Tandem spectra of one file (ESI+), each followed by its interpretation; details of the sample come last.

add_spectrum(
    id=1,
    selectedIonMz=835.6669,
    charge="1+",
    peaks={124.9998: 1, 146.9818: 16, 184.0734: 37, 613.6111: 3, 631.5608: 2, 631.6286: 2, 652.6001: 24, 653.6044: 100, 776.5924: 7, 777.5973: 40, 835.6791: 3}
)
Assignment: Lipid SM 42:2;O2 (C47H93N2O6P, [M+Na]+); chains and positions are not fixed. Estimated probability 0.98. tR 64.2 min.
Peaks: 146.9818: C2H5NaO4P+ | 776.5924: C44H84NNaO6P+ (loss of C3H9N)

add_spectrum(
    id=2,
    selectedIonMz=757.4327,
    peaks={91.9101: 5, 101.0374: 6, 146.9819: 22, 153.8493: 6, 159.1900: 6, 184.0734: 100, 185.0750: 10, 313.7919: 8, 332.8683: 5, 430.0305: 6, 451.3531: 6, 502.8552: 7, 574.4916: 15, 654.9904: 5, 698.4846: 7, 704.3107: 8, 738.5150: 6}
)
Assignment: No confident match or formula. tR 64.3 min.

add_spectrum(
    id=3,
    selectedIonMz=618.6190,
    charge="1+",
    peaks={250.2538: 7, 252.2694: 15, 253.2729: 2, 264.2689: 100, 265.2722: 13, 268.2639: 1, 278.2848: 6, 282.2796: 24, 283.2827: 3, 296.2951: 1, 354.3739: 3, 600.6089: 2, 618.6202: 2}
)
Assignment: Cer 18:1;O2/23:0, C41H81NO3, [M+H-H2O]+; ceramide by its class-specific fragments. Double-bond positions are not determined. tR 64.7 min.
Peaks: 250.2538: C17H32N+ | 252.2694: C17H34N+ | 264.2689: C18H34N+ | 278.2848: C19H36N+ | 282.2796: C18H36NO+ | 618.6202: C41H80NO2+ precursor

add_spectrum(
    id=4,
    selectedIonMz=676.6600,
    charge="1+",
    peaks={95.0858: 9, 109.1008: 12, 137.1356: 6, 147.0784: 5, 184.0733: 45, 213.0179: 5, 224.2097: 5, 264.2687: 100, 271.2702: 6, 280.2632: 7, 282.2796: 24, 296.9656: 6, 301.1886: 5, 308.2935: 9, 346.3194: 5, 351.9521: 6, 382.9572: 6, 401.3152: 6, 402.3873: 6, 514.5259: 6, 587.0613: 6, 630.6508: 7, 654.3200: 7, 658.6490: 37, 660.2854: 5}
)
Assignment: Fragments are those of a ceramide. Mass fits Cer 18:1;O2/26:1, C44H85NO3, as [M+H]+. Double-bond positions are not determined. tR 65.5 min.
Peaks: 95.0858: C7H11+ | 109.1008: C8H13+ | 264.2687: C18H34N+ | 280.2632: C18H34NO+ | 282.2796: C18H36NO+ | 308.2935: C20H38NO+ | 658.6490: C44H84NO2+ (loss of H2O)

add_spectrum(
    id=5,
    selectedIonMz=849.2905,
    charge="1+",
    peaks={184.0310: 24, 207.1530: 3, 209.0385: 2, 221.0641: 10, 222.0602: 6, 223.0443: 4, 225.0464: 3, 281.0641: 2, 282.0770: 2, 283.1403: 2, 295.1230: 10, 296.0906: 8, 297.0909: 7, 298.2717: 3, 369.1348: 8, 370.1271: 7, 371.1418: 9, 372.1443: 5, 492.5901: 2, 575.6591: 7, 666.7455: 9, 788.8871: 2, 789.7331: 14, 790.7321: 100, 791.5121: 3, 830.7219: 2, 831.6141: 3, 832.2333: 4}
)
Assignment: No annotation. tR 66.6 min.

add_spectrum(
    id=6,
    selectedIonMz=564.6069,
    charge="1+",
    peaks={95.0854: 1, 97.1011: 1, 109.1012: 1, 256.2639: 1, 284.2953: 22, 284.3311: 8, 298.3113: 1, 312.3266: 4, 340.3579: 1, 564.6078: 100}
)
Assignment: Likely formula C38H77NO ([M+H]+, ion C38H78NO+). Estimated probability 0.96. tR 66.9 min.
Chance of each structure for C38H77NO [M+H]+: N-octadecylicosanamide, CCCCCCCCCCCCCCCCCCCC(=O)NCCCCCCCCCCCCCCCCCC 0.28 | CCCCCCCCCCCCCCCCCCCCNC(=O)CCCCCCCCCCCCCCCCC (in silico) 0.08 | N-docosylhexadecanamide, CCCCCCCCCCCCCCCCCCCCCCNC(=O)CCCCCCCCCCCCCCC 0.07 | something else 0.57
Peaks: 95.0854: C7H11+ | 256.2639: C16H34NO+ | 284.2953: C18H38NO+ | 284.3311: C19H42N+ | 312.3266: C20H42NO+ | 564.6078: C38H78NO+ precursor

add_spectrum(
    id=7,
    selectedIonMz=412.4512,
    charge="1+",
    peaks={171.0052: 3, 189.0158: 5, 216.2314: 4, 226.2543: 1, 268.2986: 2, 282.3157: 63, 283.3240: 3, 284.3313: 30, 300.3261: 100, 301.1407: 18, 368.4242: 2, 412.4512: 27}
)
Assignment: Likely formula C27H58NO ([M]+, ion C27H58NO+). Estimated probability 0.91. tR 67.0 min.
Peaks: 282.3157: C19H40N+ | 284.3313: C19H42N+ | 300.3261: C19H42NO+ | 412.4512: C27H58NO+ precursor

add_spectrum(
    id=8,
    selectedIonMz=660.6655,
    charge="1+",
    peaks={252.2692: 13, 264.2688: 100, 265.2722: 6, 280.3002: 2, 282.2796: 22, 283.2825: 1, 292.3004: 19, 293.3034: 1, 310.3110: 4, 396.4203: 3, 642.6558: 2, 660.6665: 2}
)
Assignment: Level 3: Cer 18:1;O2/26:0 | C44H87NO3 | [M+H-H2O]+. Double-bond positions are not determined. tR 67.1 min.
Peaks: 252.2692: C17H34N+ | 264.2688: C18H34N+ | 282.2796: C18H36NO+ | 292.3004: C20H38N+ | 660.6665: C44H86NO2+ precursor

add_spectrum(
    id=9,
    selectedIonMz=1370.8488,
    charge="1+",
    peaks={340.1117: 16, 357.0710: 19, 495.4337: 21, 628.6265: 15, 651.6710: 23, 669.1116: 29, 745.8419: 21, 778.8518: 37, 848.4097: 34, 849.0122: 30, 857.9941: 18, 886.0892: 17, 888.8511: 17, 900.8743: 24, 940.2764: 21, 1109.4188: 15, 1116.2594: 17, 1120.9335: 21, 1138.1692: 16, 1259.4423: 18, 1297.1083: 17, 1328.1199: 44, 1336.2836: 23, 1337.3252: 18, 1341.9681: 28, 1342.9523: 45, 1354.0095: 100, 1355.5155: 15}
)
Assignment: No annotation. tR 67.7 min.

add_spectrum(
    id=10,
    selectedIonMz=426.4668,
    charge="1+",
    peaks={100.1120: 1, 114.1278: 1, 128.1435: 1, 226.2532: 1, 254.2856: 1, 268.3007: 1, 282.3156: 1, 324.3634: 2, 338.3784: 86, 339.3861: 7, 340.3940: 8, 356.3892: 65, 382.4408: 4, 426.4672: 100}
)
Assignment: Ion formula C28H60NO+; adduct and structure open. Class: Organonitrogen compounds. Estimated probability 0.98. tR 68.2 min.
Peaks: 338.3784: C23H48N+ (loss of C5H12O) | 340.3940: C23H50N+ (loss of C5H10O) | 356.3892: C23H50NO+ (loss of C5H10) | 382.4408: C26H56N+ (loss of C2H4O) | 426.4672: C28H60NO+ precursor

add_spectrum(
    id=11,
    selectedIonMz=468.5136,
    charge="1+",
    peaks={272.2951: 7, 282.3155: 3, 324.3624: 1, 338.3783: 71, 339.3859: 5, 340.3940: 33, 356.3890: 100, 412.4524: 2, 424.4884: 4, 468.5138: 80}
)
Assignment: Likely formula C31H66NO ([M]+, ion C31H66NO+). Estimated probability 0.85. tR 70.1 min.
Peaks: 272.2951: C17H38NO+ | 338.3783: C23H48N+ | 340.3940: C23H50N+ | 356.3890: C23H50NO+ | 424.4884: C29H62N+ (loss of C2H4O) | 468.5138: C31H66NO+ precursor

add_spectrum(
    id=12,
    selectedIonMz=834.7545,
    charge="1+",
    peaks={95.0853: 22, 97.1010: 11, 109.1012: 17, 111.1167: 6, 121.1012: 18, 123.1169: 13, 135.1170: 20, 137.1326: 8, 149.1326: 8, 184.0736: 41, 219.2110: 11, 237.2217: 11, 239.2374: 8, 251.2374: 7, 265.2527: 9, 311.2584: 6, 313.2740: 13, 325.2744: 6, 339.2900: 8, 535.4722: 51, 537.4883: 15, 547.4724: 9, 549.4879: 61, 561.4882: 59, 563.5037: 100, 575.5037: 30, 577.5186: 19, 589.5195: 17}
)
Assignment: [M+NH4]+ of TG 49:2, C52H96O6 (rule-based lipid annotation). Sum composition; the individual chains are not resolved. tR 70.3 min.
Peaks: 95.0853: C7H11+ | 97.1010: C7H13+ | 109.1012: C8H13+ | 111.1167: C8H15+ | 121.1012: C9H13+ | 123.1169: C9H15+ | 135.1170: C10H15+ | 137.1326: C10H17+ | 149.1326: C11H17+ | 219.2110: C16H27+ | 237.2217: C16H29O+ | 239.2374: C16H31O+ | 251.2374: C17H31O+ | 265.2527: C18H33O+ | 311.2584: C19H35O3+ | 313.2740: C19H37O3+ | 325.2744: C20H37O3+ | 339.2900: C21H39O3+ | 535.4722: C34H63O4+ | 537.4883: C34H65O4+ | 547.4724: C35H63O4+ | 549.4879: C35H65O4+ | 561.4882: C36H65O4+ | 563.5037: C36H67O4+ | 575.5037: C37H67O4+ | 577.5186: C37H69O4+ | 589.5195: C38H69O4+

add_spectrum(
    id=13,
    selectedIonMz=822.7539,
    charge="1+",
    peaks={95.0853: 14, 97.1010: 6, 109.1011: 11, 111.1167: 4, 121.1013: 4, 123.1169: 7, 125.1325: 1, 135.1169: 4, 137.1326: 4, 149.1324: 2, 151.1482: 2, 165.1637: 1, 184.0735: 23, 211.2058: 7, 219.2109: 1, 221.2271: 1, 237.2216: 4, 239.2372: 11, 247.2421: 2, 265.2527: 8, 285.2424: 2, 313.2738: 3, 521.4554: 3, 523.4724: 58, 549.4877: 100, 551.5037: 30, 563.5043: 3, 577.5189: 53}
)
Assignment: Lipid: TG 48:1 (C51H96O6, [M+NH4]+). tR 70.5 min.
Peaks: 95.0853: C7H11+ | 97.1010: C7H13+ | 109.1011: C8H13+ | 121.1013: C9H13+ | 123.1169: C9H15+ | 137.1326: C10H17+ | 211.2058: C14H27O+ | 237.2216: C16H29O+ | 239.2372: C16H31O+ | 265.2527: C18H33O+ | 523.4724: C33H63O4+ | 549.4877: C35H65O4+ | 551.5037: C35H67O4+ | 577.5189: C37H69O4+

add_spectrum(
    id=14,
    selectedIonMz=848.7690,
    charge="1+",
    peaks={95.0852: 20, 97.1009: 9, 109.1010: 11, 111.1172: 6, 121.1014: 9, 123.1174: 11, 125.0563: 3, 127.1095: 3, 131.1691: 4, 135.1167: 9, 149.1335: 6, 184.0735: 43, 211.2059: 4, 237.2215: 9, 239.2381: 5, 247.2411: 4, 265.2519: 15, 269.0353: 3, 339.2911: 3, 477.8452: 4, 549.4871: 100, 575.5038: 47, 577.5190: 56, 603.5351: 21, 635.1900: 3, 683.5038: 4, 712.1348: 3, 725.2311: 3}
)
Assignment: Level 3: TG 50:2 | C53H98O6 | [M+NH4]+. tR 70.5 min.
Peaks: 95.0852: C7H11+ | 97.1009: C7H13+ | 109.1010: C8H13+ | 111.1172: C8H15+ | 121.1014: C9H13+ | 123.1174: C9H15+ | 135.1167: C10H15+ | 237.2215: C16H29O+ | 247.2411: C18H31+ | 265.2519: C18H33O+ | 549.4871: C35H65O4+ | 575.5038: C37H67O4+ | 577.5190: C37H69O4+ | 603.5351: C39H71O4+

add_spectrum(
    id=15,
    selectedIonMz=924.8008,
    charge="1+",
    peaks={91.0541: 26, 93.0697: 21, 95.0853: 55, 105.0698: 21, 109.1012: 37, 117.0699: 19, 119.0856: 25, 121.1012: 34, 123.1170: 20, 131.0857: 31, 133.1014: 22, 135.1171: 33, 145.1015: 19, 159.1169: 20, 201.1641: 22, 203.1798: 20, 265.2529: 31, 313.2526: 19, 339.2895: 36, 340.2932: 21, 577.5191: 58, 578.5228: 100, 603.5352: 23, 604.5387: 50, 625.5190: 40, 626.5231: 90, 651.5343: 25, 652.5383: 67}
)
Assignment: Level 3: TG 56:6 | C59H102O6 | [M+NH4]+. tR 70.6 min.
Peaks: 91.0541: C7H7+ | 93.0697: C7H9+ | 95.0853: C7H11+ | 105.0698: C8H9+ | 109.1012: C8H13+ | 117.0699: C9H9+ | 119.0856: C9H11+ | 121.1012: C9H13+ | 123.1170: C9H15+ | 131.0857: C10H11+ | 133.1014: C10H13+ | 135.1171: C10H15+ | 145.1015: C11H13+ | 159.1169: C12H15+ | 201.1641: C15H21+ | 203.1798: C15H23+ | 265.2529: C18H33O+ | 313.2526: C22H33O+ | 339.2895: C21H39O3+ | 577.5191: C37H69O4+ | 603.5352: C39H71O4+ | 625.5190: C41H69O4+ | 651.5343: C43H71O4+

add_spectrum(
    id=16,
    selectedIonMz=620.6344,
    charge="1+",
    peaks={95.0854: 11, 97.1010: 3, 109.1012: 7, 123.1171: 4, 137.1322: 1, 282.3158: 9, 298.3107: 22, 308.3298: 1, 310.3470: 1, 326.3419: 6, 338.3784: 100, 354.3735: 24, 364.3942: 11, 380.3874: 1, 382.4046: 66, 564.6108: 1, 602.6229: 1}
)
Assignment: Ion formula C41H82NO2+; adduct and structure open. Estimated probability 0.97. tR 71.0 min.
Peaks: 95.0854: C7H11+ | 109.1012: C8H13+ | 282.3158: C19H40N+ | 298.3107: C19H40NO+ | 326.3419: C21H44NO+ | 338.3784: C23H48N+ | 354.3735: C23H48NO+ | 364.3942: C25H50N+ | 382.4046: C25H52NO+

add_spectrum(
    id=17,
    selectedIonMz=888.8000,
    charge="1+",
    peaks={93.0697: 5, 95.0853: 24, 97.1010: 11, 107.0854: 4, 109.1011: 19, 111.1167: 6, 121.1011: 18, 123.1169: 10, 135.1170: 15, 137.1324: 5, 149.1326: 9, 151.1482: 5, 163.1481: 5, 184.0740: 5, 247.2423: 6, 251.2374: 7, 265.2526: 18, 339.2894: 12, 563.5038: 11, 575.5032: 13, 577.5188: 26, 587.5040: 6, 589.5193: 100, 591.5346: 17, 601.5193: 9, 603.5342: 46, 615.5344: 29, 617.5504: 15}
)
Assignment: [M+NH4]+ of TG 53:3, C56H102O6 (rule-based lipid annotation). tR 71.1 min.
Peaks: 93.0697: C7H9+ | 95.0853: C7H11+ | 97.1010: C7H13+ | 107.0854: C8H11+ | 109.1011: C8H13+ | 111.1167: C8H15+ | 121.1011: C9H13+ | 123.1169: C9H15+ | 135.1170: C10H15+ | 137.1324: C10H17+ | 149.1326: C11H17+ | 151.1482: C11H19+ | 163.1481: C12H19+ | 247.2423: C18H31+ | 251.2374: C17H31O+ | 265.2526: C18H33O+ | 339.2894: C21H39O3+ | 563.5038: C36H67O4+ | 575.5032: C37H67O4+ | 577.5188: C37H69O4+ | 587.5040: C38H67O4+ | 589.5193: C38H69O4+ | 591.5346: C38H71O4+ | 601.5193: C39H69O4+ | 603.5342: C39H71O4+ | 615.5344: C40H71O4+ | 617.5504: C40H73O4+

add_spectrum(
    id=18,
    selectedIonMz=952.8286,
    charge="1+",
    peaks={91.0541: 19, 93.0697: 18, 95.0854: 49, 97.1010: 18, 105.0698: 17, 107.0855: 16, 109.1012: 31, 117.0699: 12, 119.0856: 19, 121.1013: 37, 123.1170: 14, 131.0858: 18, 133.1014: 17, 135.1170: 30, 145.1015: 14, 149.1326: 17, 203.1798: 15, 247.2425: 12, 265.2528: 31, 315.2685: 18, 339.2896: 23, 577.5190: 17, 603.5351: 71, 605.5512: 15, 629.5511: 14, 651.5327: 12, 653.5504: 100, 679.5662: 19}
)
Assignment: Lipid: TG 58:6 (C61H106O6, [M+NH4]+). tR 71.2 min.
Peaks: 91.0541: C7H7+ | 93.0697: C7H9+ | 95.0854: C7H11+ | 97.1010: C7H13+ | 105.0698: C8H9+ | 107.0855: C8H11+ | 109.1012: C8H13+ | 117.0699: C9H9+ | 119.0856: C9H11+ | 121.1013: C9H13+ | 123.1170: C9H15+ | 131.0858: C10H11+ | 133.1014: C10H13+ | 135.1170: C10H15+ | 145.1015: C11H13+ | 149.1326: C11H17+ | 203.1798: C15H23+ | 247.2425: C18H31+ | 265.2528: C18H33O+ | 315.2685: C22H35O+ | 339.2896: C21H39O3+ | 577.5190: C37H69O4+ | 603.5351: C39H71O4+ | 605.5512: C39H73O4+ | 629.5511: C41H73O4+ | 651.5327: C43H71O4+ | 653.5504: C43H73O4+ | 679.5662: C45H75O4+

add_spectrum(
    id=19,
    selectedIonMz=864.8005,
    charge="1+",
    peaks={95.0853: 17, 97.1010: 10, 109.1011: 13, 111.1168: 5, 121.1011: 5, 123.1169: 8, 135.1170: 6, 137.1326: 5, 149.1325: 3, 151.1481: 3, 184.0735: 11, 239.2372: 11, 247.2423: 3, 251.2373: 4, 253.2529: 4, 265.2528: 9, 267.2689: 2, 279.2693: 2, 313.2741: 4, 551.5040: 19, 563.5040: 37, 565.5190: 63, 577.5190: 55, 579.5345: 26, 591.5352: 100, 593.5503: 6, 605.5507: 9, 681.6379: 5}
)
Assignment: Lipid: TG 51:1 (C54H102O6, [M+NH4]+). tR 71.7 min.
Peaks: 95.0853: C7H11+ | 97.1010: C7H13+ | 109.1011: C8H13+ | 111.1168: C8H15+ | 121.1011: C9H13+ | 123.1169: C9H15+ | 135.1170: C10H15+ | 137.1326: C10H17+ | 239.2372: C16H31O+ | 265.2528: C18H33O+ | 313.2741: C19H37O3+ | 551.5040: C35H67O4+ | 563.5040: C36H67O4+ | 565.5190: C36H69O4+ | 577.5190: C37H69O4+ | 579.5345: C37H71O4+ | 591.5352: C38H71O4+ | 593.5503: C38H73O4+ | 605.5507: C39H73O4+ | 681.6379: C43H85O5+

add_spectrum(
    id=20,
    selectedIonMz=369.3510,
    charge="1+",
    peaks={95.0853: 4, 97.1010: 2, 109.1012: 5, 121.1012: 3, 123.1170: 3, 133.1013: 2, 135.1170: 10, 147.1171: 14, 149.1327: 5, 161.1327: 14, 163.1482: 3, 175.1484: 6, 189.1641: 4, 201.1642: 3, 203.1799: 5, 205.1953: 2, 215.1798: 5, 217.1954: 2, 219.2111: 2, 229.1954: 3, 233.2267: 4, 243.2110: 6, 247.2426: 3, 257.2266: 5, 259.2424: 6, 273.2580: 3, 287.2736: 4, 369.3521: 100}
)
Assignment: Ion formula C27H45+; adduct and structure open. Estimated probability 1.00. tR 72.4 min.
Peaks: 95.0853: C7H11+ | 97.1010: C7H13+ | 109.1012: C8H13+ | 121.1012: C9H13+ | 123.1170: C9H15+ | 133.1013: C10H13+ | 135.1170: C10H15+ | 147.1171: C11H15+ | 149.1327: C11H17+ | 161.1327: C12H17+ | 163.1482: C12H19+ | 175.1484: C13H19+ | 189.1641: C14H21+ | 201.1642: C15H21+ | 203.1799: C15H23+ | 205.1953: C15H25+ | 215.1798: C16H23+ | 217.1954: C16H25+ | 219.2111: C16H27+ | 229.1954: C17H25+ | 233.2267: C17H29+ | 243.2110: C18H27+ | 247.2426: C18H31+ | 257.2266: C19H29+ | 259.2424: C19H31+ | 273.2580: C20H33+ (loss of C7H12) | 287.2736: C21H35+ (loss of C6H10) | 369.3521: C27H45+ precursor

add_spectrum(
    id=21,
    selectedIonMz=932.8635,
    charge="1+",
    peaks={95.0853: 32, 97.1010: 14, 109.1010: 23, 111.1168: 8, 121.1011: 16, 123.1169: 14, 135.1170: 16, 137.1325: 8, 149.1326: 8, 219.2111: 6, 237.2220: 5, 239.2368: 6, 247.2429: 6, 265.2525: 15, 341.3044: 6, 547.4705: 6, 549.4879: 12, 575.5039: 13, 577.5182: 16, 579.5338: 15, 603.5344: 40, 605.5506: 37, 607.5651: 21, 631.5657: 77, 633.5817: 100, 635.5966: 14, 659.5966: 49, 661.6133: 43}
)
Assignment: triacylglycerol; TG 56:2; C59H110O6; [M+NH4]+. Sum composition; the individual chains are not resolved. tR 72.8 min.
Peaks: 95.0853: C7H11+ | 97.1010: C7H13+ | 109.1010: C8H13+ | 111.1168: C8H15+ | 121.1011: C9H13+ | 123.1169: C9H15+ | 135.1170: C10H15+ | 137.1325: C10H17+ | 149.1326: C11H17+ | 219.2111: C16H27+ | 237.2220: C16H29O+ | 239.2368: C16H31O+ | 247.2429: C18H31+ | 265.2525: C18H33O+ | 341.3044: C21H41O3+ | 547.4705: C35H63O4+ | 549.4879: C35H65O4+ | 575.5039: C37H67O4+ | 577.5182: C37H69O4+ | 579.5338: C37H71O4+ | 603.5344: C39H71O4+ | 605.5506: C39H73O4+ | 607.5651: C39H75O4+ | 631.5657: C41H75O4+ | 633.5817: C41H77O4+ | 635.5966: C41H79O4+ | 659.5966: C43H79O4+ | 661.6133: C43H81O4+

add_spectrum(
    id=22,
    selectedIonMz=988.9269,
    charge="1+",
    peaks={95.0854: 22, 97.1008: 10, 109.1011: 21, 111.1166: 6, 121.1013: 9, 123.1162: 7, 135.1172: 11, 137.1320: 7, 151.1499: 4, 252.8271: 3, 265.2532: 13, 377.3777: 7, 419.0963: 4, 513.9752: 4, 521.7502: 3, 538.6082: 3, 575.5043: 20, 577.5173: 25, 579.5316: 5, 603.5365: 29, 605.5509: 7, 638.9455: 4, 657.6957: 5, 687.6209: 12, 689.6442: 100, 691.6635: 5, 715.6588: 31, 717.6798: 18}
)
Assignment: [M+NH4]+ of TG 60:2, C63H118O6 (rule-based lipid annotation). tR 73.9 min.
Peaks: 95.0854: C7H11+ | 97.1008: C7H13+ | 109.1011: C8H13+ | 111.1166: C8H15+ | 121.1013: C9H13+ | 123.1162: C9H15+ | 135.1172: C10H15+ | 137.1320: C10H17+ | 265.2532: C18H33O+ | 377.3777: C26H49O+ | 575.5043: C37H67O4+ | 577.5173: C37H69O4+ | 603.5365: C39H71O4+ | 605.5509: C39H73O4+ | 689.6442: C45H85O4+ | 715.6588: C47H87O4+

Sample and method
Organism or sample type: Homo sapiens
MS platform: LTQ Orbitrap Velos
Study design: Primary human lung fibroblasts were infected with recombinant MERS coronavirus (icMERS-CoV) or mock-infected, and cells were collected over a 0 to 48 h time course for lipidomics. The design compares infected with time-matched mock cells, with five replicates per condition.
Material: primary lung fibroblasts
Time: 36 h
Treatment: icMERS-CoV infection
Method: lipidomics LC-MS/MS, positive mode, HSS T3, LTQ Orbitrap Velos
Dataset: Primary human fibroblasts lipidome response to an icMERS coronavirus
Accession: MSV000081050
